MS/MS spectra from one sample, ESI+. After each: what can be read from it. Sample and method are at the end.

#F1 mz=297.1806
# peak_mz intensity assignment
72.044 4 C3H6NO+
84.081 4
85.028 13 C4H5O2+
86.032 4
95.085 2
100.076 100 C5H10NO+ (C10H15NO3 lost)
121.028 4
122.071 2
134.096 3
139.098 2
166.068 2
168.084 3
169.133 38 C9H17N2O+ (C6H8O3 lost)
192.102 2
226.843 5
280.154 2
297.181 83 C15H25N2O4+ (precursor)
Call: Ion formula probably C15H25N2O4+. CE 30.

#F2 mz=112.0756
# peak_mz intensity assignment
58.065 56 C3H8N+ (C3H2O lost)
68.050 9 C4H6N+ (C2H4O lost)
70.065 100 C4H8N+ (C2H2O lost)
84.081 15 C5H10N+ (CO lost)
95.024 4
95.037 7
95.060 78
96.044 45 C5H6NO+ (CH4 lost)
Call: Ion formula C6H10NO+; adduct and structure open. CE 30.

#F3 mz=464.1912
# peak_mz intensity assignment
69.070 4
84.081 4
85.029 3
86.096 4
100.112 8 C6H14N+
112.076 6 C6H10NO+
115.054 3
137.060 23 C8H9O2+
143.049 6 C10H7O+
160.052 3
161.060 3
171.044 4 C11H7O2+
175.075 6 C11H11O2+
203.070 95 C12H11O3+
226.840 3
226.846 3
226.853 6
226.857 4
287.125 5
288.130 13
288.159 100 C17H22NO3+ (C6H8O6 lost)
464.192 95 C23H30NO9+ (precursor)
Call: Likely formula C23H29NO9 ([M+H]+, ion C23H30NO9+). CE 30.
Candidates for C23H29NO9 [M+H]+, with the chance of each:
COc1cc(C=CC=CC(=O)N2CCCCC2)ccc1OC1OC(C(=O)O)C(O)C(O)C1O (in silico): 0.21
COc1ccc(C=CC=CC(=O)N2CCCCC2)cc1OC1OC(C(=O)O)C(O)C(O)C1O (in silico): 0.03
not listed: 0.76

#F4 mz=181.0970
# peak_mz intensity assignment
70.065 4 C4H8N+ (C5H5NO2 lost)
84.044 2 C4H6NO+ (C5H7NO lost)
95.060 2 C5H7N2+ (C4H6O2 lost)
96.044 3 C5H6NO+ (C4H7NO lost)
99.044 3 C5H7O2+ (C4H6N2 lost)
110.035 4
111.038 3
121.076 9 C7H9N2+ (C2H4O2 lost)
124.039 4 C6H6NO2+ (C3H7N lost)
124.050 6
125.015 3
125.060 2 C7H9O2+ (C2H4N2 lost)
125.071 11 C6H9N2O+ (C3H4O lost)
127.012 15
135.055 24 C7H7N2O+ (C2H6O lost)
135.092 5 C8H11N2+ (CH2O2 lost)
138.085 2
153.055 2
153.102 4 C8H13N2O+ (CO lost)
163.087 11 C9H11N2O+ (H2O lost)
163.123 3
181.097 100 C9H13N2O2+ (precursor)
Call: Ion formula C9H13N2O2+; adduct and structure open. CE 30.

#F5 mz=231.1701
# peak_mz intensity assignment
55.054 4
72.081 100 C4H10N+ (C7H13NO3 lost)
84.081 11 C5H10N+ (C6H13NO3 lost)
85.028 2
86.096 19 C5H12N+ (C6H11NO3 lost)
126.091 20 C7H12NO+ (C4H11NO2 lost)
132.077 1
132.102 5 C6H14NO2+ (C5H9NO lost)
139.087 1
146.081 18 C6H12NO3+ (C5H11N lost)
167.081 3
185.165 5 C10H21N2O+ (CH2O2 lost)
186.091 1
189.123 2
190.086 2
198.079 1
213.102 8
213.123 2
214.086 2
216.089 3
226.849 3
231.170 32 C11H23N2O3+ (precursor)
Call: Likely formula C11H22N2O3 ([M+H]+, ion C11H23N2O3+). CE 30.
Candidates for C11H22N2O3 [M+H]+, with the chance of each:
Valylleucine, CC(C)CC(NC(=O)C(N)C(C)C)C(=O)O: 0.08
ValylIsoleucine, CCC(C)C(NC(=O)C(N)C(C)C)C(=O)O: 0.05
not listed: 0.87

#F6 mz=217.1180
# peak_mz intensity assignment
70.065 51 C4H8N+ (C5H9NO4 lost)
84.044 2
84.081 7 C5H10N+ (C4H7NO4 lost)
85.028 15 C4H5O2+ (C5H12N2O2 lost)
100.076 2
112.076 100 C6H10NO+ (C3H7NO3 lost)
115.087 8 C5H11N2O+ (C4H6O3 lost)
116.071 3
129.102 6 C6H13N2O+ (C3H4O3 lost)
130.050 3
137.060 5 C8H9O2+ (CH8N2O2 lost)
157.097 13 C7H13N2O2+ (C2H4O2 lost)
158.081 3
171.113 4 C8H15N2O2+ (CH2O2 lost)
174.091 2
175.108 16 C7H15N2O3+ (C2H2O lost)
188.107 13
199.087 9
199.108 14 C9H15N2O3+ (H2O lost)
200.094 17
200.107 6
217.118 22 C9H17N2O4+ (precursor)
Call: Ion formula C9H17N2O4+; adduct and structure open. CE 30.

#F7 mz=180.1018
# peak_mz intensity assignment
80.050 6 C5H6N+ (C5H8O2 lost)
87.044 4 C4H7O2+ (C6H7N lost)
94.065 8 C6H8N+ (C4H6O2 lost)
101.060 3 C5H9O2+ (C5H5N lost)
105.033 29 C7H5O+ (C3H9NO lost)
107.073 5 C7H9N+•
110.035 7
120.081 3 C8H10N+ (C2H4O2 lost)
121.089 3
124.051 2
125.015 3
126.019 5
134.096 2 C9H12N+ (CH2O2 lost)
135.030 2
137.082 3
138.091 2 C8H12NO+ (C2H2O lost)
153.041 3
162.055 2
162.091 6 C10H12NO+ (H2O lost)
162.128 2
165.078 2
180.102 100 C10H14NO2+ (precursor)
Call: Ion formula C10H14NO2+; adduct and structure open. CE 30.

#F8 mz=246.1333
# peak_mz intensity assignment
56.050 8 C3H6N+ (C8H14O5 lost)
60.081 11 C3H10N+ (C8H10O5 lost)
83.060 28
84.081 4
85.028 100 C4H5O2+ (C7H15NO3 lost)
103.039 4 C4H7O3+ (C7H13NO2 lost)
104.049 24 C7H6N+ (C4H14O5 lost)
144.102 6 C7H14NO2+ (C4H6O3 lost)
159.092 6
181.097 3
182.101 14
187.060 5 C8H11O5+ (C3H9N lost)
187.087 3
187.097 5 C9H15O4+ (C2H5NO lost)
204.113 25
210.149 3
226.845 3
226.849 3
228.085 5
228.113 57
231.072 5
246.134 96 C11H20NO5+ (precursor)
Call: acylcarnitine; CAR 4:1;O; C11H19NO5; [M+H]+. CE 30.

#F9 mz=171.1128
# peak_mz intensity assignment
46.065 2
70.065 96 C4H8N+ (C4H7NO2 lost)
72.044 3
72.081 1
83.060 1
83.086 1
85.028 4 C4H5O2+ (C4H10N2 lost)
89.071 4
95.060 1
96.068 14
97.076 2
100.076 2
111.055 26 C5H7N2O+ (C3H8O lost)
112.076 100 C6H10NO+ (C2H5NO lost)
125.071 20 C6H9N2O+ (C2H6O lost)
139.038 1
141.066 2
153.066 7
153.102 2
155.056 2
156.064 29
171.112 10 C8H15N2O2+ (precursor)
Call: Ion formula C8H15N2O2+; adduct and structure open. CE 30.

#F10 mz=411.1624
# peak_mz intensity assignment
81.070 4 C6H9+
100.076 5
107.086 4
121.101 3
199.021 5 C6H8NaO6+
217.032 5 C6H10NaO7+ (C12H18O2 lost)
226.849 22
235.094 58 C11H16NaO4+ (C7H12O5 lost)
235.130 91 C12H20NaO3+ (C6H8O6 lost)
235.167 21 C13H24NaO2+ (C5H4O7 lost)
411.162 100 C18H28NaO9+ (precursor)
Call: Likely formula C18H28O9 ([M+Na]+, ion C18H28NaO9+). CE 30.

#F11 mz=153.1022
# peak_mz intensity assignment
71.049 5 C4H7O+ (C4H6N2 lost)
92.049 1 C6H6N+ (C2H7NO lost)
94.053 2 C5H6N2+•
95.060 2 C5H7N2+ (C3H6O lost)
108.044 3 C6H6NO+ (C2H7N lost)
109.076 7 C6H9N2+ (C2H4O lost)
110.060 5 C6H8NO+ (C2H5N lost)
110.084 5
111.055 6 C5H7N2O+ (C3H6 lost)
122.024 2
125.071 3 C6H9N2O+ (C2H4 lost)
126.055 5
135.047 2
135.055 2
135.092 12 C8H11N2+ (H2O lost)
136.039 6
138.079 1 C7H10N2O+•
153.102 100 C8H13N2O+ (precursor)
Call: Ion formula C8H13N2O+; adduct and structure open. CE 30.

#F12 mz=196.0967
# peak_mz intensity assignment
55.054 8 C4H7+ (C6H7NO3 lost)
83.049 6 C5H7O+ (C5H7NO2 lost)
87.044 10 C4H7O2+ (C6H7NO lost)
95.060 3
96.044 31 C5H6NO+ (C5H8O2 lost)
101.060 15 C5H9O2+ (C5H5NO lost)
109.076 31
110.060 13 C6H8NO+ (C4H6O2 lost)
111.044 3 C6H7O2+ (C4H7NO lost)
121.028 64 C7H5O2+ (C3H9NO lost)
123.068 2
124.087 4
126.103 11
136.076 4 C8H10NO+ (C2H4O2 lost)
137.107 4
147.063 3
150.066 3
150.091 13 C9H12NO+ (CH2O2 lost)
178.086 32 C10H12NO2+ (H2O lost)
178.106 11
178.134 2
196.097 100 C10H14NO3+ (precursor)
Call: Likely formula C10H13NO3 ([M+H]+, ion C10H14NO3+). CE 30.
